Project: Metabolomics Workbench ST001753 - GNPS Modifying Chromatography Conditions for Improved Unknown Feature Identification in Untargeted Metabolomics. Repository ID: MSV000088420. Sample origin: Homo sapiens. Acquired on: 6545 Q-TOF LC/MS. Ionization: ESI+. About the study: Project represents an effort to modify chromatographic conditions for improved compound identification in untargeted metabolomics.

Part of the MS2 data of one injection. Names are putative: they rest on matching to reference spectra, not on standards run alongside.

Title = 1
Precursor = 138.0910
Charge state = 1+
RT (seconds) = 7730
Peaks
41.039/5 C3H5+ (loss of C5H7NO)
42.041/11
67.044/4
67.071/2
80.061/7
94.068/3
96.078/3
121.088/100 C8H11N+•
121.126/3
138.091/57 precursor
Interpretation: Likely formula C8H11NO ([M+H]+, ion C8H12NO+). Estimated probability 0.92.
Possible structures (probability): 2-ethyl-1-hydroxy-4-methylpyridin-1-ium, CCc1cc(C)cc[n+]1O as [M]+ (0.11); 1-hydroxy-2,3,4-trimethylpyridin-1-ium, Cc1cc[n+](O)c(C)c1C as [M]+ (0.09); C=C1C=C[N+]2([O-])CCCC12 as [M+H]+ (in silico) (0.04); something else (0.76)

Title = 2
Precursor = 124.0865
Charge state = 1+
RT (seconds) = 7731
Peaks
42.034/51 C2H4N+ (loss of C4H6N2)
43.029/7
55.028/7 C2H3N2+ (loss of C4H7N)
79.054/19
81.054/3
83.061/83 C4H7N2+ (loss of C2H3N)
107.059/11
109.058/10
124.087/100 precursor
Interpretation: The ion is C6H10N3+. Estimated probability 1.00.

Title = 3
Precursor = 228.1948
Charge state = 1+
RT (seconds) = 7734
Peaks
55.054/53 C4H7+ (loss of C9H19NO2)
56.049/4
57.033/9 C3H5O+ (loss of C10H21NO)
67.054/20 C5H7+ (loss of C8H19NO2)
69.070/42 C5H9+ (loss of C8H17NO2)
81.070/53 C6H9+ (loss of C7H17NO2)
83.094/10
84.087/20
85.064/11
93.068/7
95.086/100 C7H11+ (loss of C6H15NO2)
97.101/12 C7H13+ (loss of C6H13NO2)
101.059/5 C5H9O2+ (loss of C8H17N)
107.085/4
109.101/74 C8H13+ (loss of C5H13NO2)
121.099/7
123.118/6 C9H15+ (loss of C4H11NO2)
133.101/10 C10H13+ (loss of C3H13NO2)
137.090/6
146.080/16
149.130/11
168.140/3
175.143/9
183.078/6
212.057/4
Interpretation: The ion is C13H26NO2+. Estimated probability 1.00.

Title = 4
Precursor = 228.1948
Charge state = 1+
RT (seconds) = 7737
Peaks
41.039/15 C3H5+ (loss of C10H21NO2)
43.054/17 C3H7+ (loss of C10H19NO2)
55.055/34 C4H7+ (loss of C9H19NO2)
67.055/17 C5H7+ (loss of C8H19NO2)
69.071/29
69.094/3
71.049/10 C4H7O+ (loss of C9H19NO)
79.054/14 C6H7+ (loss of C7H19NO2)
81.069/73 C6H9+ (loss of C7H17NO2)
83.085/55 C6H11+ (loss of C7H15NO2)
83.117/3
85.064/14 C5H9O+ (loss of C8H17NO)
95.048/13 C6H7O+ (loss of C7H19NO)
95.085/100 C7H11+ (loss of C6H15NO2)
105.068/7
109.100/17 C8H13+ (loss of C5H13NO2)
110.101/4
113.057/5
135.061/10
175.147/19
203.993/2
218.215/3
Interpretation: The ion is C13H26NO2+. Estimated probability 1.00.

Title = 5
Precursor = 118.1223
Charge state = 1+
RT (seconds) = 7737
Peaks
44.050/74 C2H6N+ (loss of C4H10O)
45.034/21 C2H5O+ (loss of C4H11N)
46.066/4 C2H8N+ (loss of C4H8O)
58.065/100 C3H8N+ (loss of C3H8O)
59.074/84
70.064/5 C4H8N+ (loss of C2H8O)
72.080/58 C4H10N+ (loss of C2H6O)
74.096/27 C4H12N+ (loss of C2H4O)
86.099/4
90.090/2
91.052/5
100.112/49 C6H14N+ (loss of H2O)
118.122/24 precursor
Interpretation: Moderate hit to N,N-Diethylethanolamine, CCN(CC)CCO; C6H15NO as [M+H]+. The formula is firmer than the structure. Belongs to Organonitrogen compounds.

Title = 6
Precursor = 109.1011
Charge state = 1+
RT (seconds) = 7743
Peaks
41.039/100 C3H5+ (loss of C5H8)
43.054/36 C3H7+ (loss of C5H6)
55.055/40 C4H7+ (loss of C4H6)
67.055/87 C5H7+ (loss of C3H6)
79.052/22
80.048/8
81.072/7
81.094/8
92.048/30
92.067/6
Interpretation: The ion is C8H13+. Estimated probability 0.99.

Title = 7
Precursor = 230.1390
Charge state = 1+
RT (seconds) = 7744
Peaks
42.034/8 C2H4N+ (loss of C10H12N4)
44.050/6 C2H6N+ (loss of C10H10N4)
57.071/5 C4H9+ (loss of C8H7N5)
62.060/4
66.034/4 C4H4N+ (loss of C8H12N4)
81.986/1
82.066/14 C5H8N+ (loss of C7H8N4)
85.100/2 C6H13+ (loss of C6H3N5)
107.061/2 C6H7N2+ (loss of C6H9N3)
124.086/22 C6H10N3+ (loss of C6H6N2)
125.118/1
147.113/1
149.081/5
172.086/2 C10H10N3+ (loss of C2H6N2)
189.113/5 C10H13N4+ (loss of C2H3N)
211.028/2
230.139/100 precursor
Interpretation: The ion is C12H16N5+. Class: Diazines. Estimated probability 0.94.

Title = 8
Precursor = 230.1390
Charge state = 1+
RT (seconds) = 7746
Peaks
42.034/7 C2H4N+ (loss of C10H12N4)
57.070/8 C4H9+ (loss of C8H7N5)
58.065/2 C3H8N+ (loss of C9H8N4)
66.033/5 C4H4N+ (loss of C8H12N4)
71.086/16 C5H11+ (loss of C7H5N5)
80.049/3 C5H6N+ (loss of C7H10N4)
82.065/16 C5H8N+ (loss of C7H8N4)
84.090/4
85.101/4 C6H13+ (loss of C6H3N5)
96.089/6
107.060/21 C6H7N2+ (loss of C6H9N3)
124.085/17
125.068/2
128.056/3
148.085/20
148.129/1
149.082/16 C7H9N4+ (loss of C5H7N)
149.123/1
150.136/5
167.136/3
172.088/2
189.115/3
230.139/100 precursor
Interpretation: The ion is C12H16N5+. Class: Diazines. Estimated probability 0.94.

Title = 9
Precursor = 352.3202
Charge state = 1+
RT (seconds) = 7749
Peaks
67.055/73 C5H7+
69.069/16
71.086/19 C5H11+
72.985/11
73.028/11 C3H5O2+
81.070/36 C6H9+
83.085/82 C6H11+
83.111/7
85.061/19
89.059/15
91.053/19 C7H7+
95.086/100 C7H11+
97.098/23
107.047/11
109.101/46 C8H13+
115.114/12
121.102/21 C9H13+
123.114/13
127.109/14
128.140/16
135.115/21
141.124/12
147.115/6
149.104/14
153.072/40
161.132/24 C12H17+ (loss of C10H25NO2)
163.145/41
182.154/7 C11H20NO+ (loss of C11H22O)
219.171/22
223.198/8
231.209/14
279.158/19
325.814/10
334.248/9
334.281/26
335.292/44 C22H39O2+ (loss of NH3)
Interpretation: The ion is C22H42NO2+. Estimated probability 0.97.

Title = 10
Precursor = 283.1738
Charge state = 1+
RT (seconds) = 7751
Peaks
42.034/6
45.034/100 C2H5O+
71.086/5 C5H11+
89.061/95 C4H9O2+ (loss of C8H18O5)
109.101/17 C8H13+ (loss of C4H14O7)
121.066/4 C8H9O+ (loss of C4H18O6)
127.039/2
133.084/10
167.069/7 C9H11O3+ (loss of C3H16O4)
177.114/2
200.201/7
Interpretation: Best structure, with high confidence: Hexaethylene glycol, OCCOCCOCCOCCOCCOCCO (C12H26O7, [M+H]+). Class: Organooxygen compounds. Estimated probability 0.93.
Possible structures for C12H26O7 [M+H]+ (probability): Hexaethylene glycol, OCCOCCOCCOCCOCCOCCO (0.93); something else (0.07)

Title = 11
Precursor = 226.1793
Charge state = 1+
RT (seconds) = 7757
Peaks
43.018/14 C2H3O+ (loss of C11H21NO)
67.054/49 C5H7+ (loss of C8H17NO2)
69.069/74 C5H9+ (loss of C8H15NO2)
72.074/22
79.054/25 C6H7+ (loss of C7H17NO2)
81.070/100 C6H9+ (loss of C7H15NO2)
83.085/35 C6H11+ (loss of C7H13NO2)
85.103/5
93.069/11 C7H9+ (loss of C6H15NO2)
95.083/27
97.100/74 C7H13+ (loss of C6H11NO2)
100.073/43
105.066/17
107.085/26 C8H11+ (loss of C5H13NO2)
109.105/14
110.097/11
111.080/22 C7H11O+ (loss of C6H13NO)
121.099/11
124.110/11
127.111/15 C8H15O+ (loss of C5H9NO)
131.081/2
145.103/28
145.127/4
147.115/13
149.129/9
155.148/9
163.146/21
173.126/20
173.153/2
180.171/23
211.055/8
Interpretation: The ion is C13H24NO2+. Estimated probability 1.00.

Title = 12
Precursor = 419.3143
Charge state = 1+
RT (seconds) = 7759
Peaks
43.017/3
43.055/18 C3H7+
44.059/3
45.044/10
57.070/78 C4H9+
71.086/100 C5H11+
73.065/5
85.101/84 C6H13+
100.112/4
111.116/2
115.074/7
124.087/3
149.023/80 C8H5O3+
167.033/6 C8H7O4+
197.072/2
197.131/4
293.170/4
Interpretation: [M+H]+ of Bis(3,5,5-trimethylhexyl) phthalate (C26H42O4); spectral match. CC(CCOC(=O)c1ccccc1C(=O)OCCC(C)CC(C)(C)C)CC(C)(C)C The spectrum does not separate it from Diisononyl phthalate (CC(C)CCCCCCOC(=O)c1ccccc1C(=O)OCCCCCCC(C)C).

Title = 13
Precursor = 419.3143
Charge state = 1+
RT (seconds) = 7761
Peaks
43.055/15 C3H7+
45.045/3
57.070/69 C4H9+
71.086/100 C5H11+
72.088/10
85.102/40 C6H13+
108.043/5
121.031/10
123.081/3
123.113/2
127.147/10 C9H19+
149.023/63 C8H5O3+
150.026/3
167.035/12
176.079/4
181.077/5
183.118/2
197.076/7
211.072/3
345.306/2
371.216/2
384.329/3
Interpretation: [M+H]+ of Bis(3,5,5-trimethylhexyl) phthalate (C26H42O4); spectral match. CC(CCOC(=O)c1ccccc1C(=O)OCCC(C)CC(C)(C)C)CC(C)(C)C Ambiguous: Diisononyl phthalate (CC(C)CCCCCCOC(=O)c1ccccc1C(=O)OCCCCCCC(C)C) fits too.

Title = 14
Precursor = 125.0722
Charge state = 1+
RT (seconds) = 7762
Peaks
41.039/16 C3H5+ (loss of C3H4N2O)
42.035/72 C2H4N+ (loss of C4H5NO)
66.035/7
67.029/7 C3H3N2+ (loss of C3H6O)
67.052/10
69.033/9 C4H5O+ (loss of C2H4N2)
69.068/3
79.054/11
84.045/100 C4H6NO+ (loss of C2H3N)
125.073/14
Interpretation: The ion is C6H9N2O+. Estimated probability 0.92.

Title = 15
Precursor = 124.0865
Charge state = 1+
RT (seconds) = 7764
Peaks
42.035/59 C2H4N+ (loss of C4H6N2)
43.019/7
67.054/5 C5H7+ (loss of CH3N3)
79.052/3
83.060/100 C4H7N2+ (loss of C2H3N)
106.065/24
107.060/23 C6H7N2+ (loss of NH3)
107.070/23
124.086/86 precursor
Interpretation: The ion is C6H10N3+. Estimated probability 1.00.

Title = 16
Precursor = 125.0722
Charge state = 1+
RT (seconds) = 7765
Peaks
41.039/10 C3H5+ (loss of C3H4N2O)
42.034/100 C2H4N+ (loss of C4H5NO)
43.018/18 C2H3O+ (loss of C4H6N2)
44.013/10 CH2NO+ (loss of C5H7N)
55.018/22 C3H3O+ (loss of C3H6N2)
66.035/6
77.038/18
79.052/4
83.060/8 C4H7N2+ (loss of C2H2O)
84.045/90 C4H6NO+ (loss of C2H3N)
107.049/2
107.066/11
123.026/15
125.075/33
Interpretation: The ion is C6H9N2O+. Estimated probability 0.91.

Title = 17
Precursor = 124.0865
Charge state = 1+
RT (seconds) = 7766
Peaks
42.034/94 C2H4N+ (loss of C4H6N2)
43.018/13
67.055/14 C5H7+ (loss of CH3N3)
79.053/19
80.048/3
83.060/58 C4H7N2+ (loss of C2H3N)
96.081/6
106.027/4
106.063/24
107.074/12
122.023/16
124.087/100 precursor
Interpretation: The ion is C6H10N3+. Estimated probability 1.00.

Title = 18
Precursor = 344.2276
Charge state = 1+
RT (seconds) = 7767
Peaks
45.034/51 C2H5O+
45.044/20
73.029/3
88.075/9
89.060/100 C4H9O2+
111.042/3
133.085/39 C6H13O3+
177.113/3
204.037/4
211.193/5
223.063/8
238.183/3
257.174/4
282.210/4
283.172/3
308.029/3
317.064/2
326.085/3
Interpretation: Best structure, with high confidence: heptaethylene glycol, OCCOCCOCCOCCOCCOCCOCCO (C14H30O8, [M+NH4]+). Class: Organooxygen compounds. Estimated probability 0.95.
Possible structures for C14H30O8 [M+NH4]+ (probability): heptaethylene glycol, OCCOCCOCCOCCOCCOCCOCCO (0.95); something else (0.05)
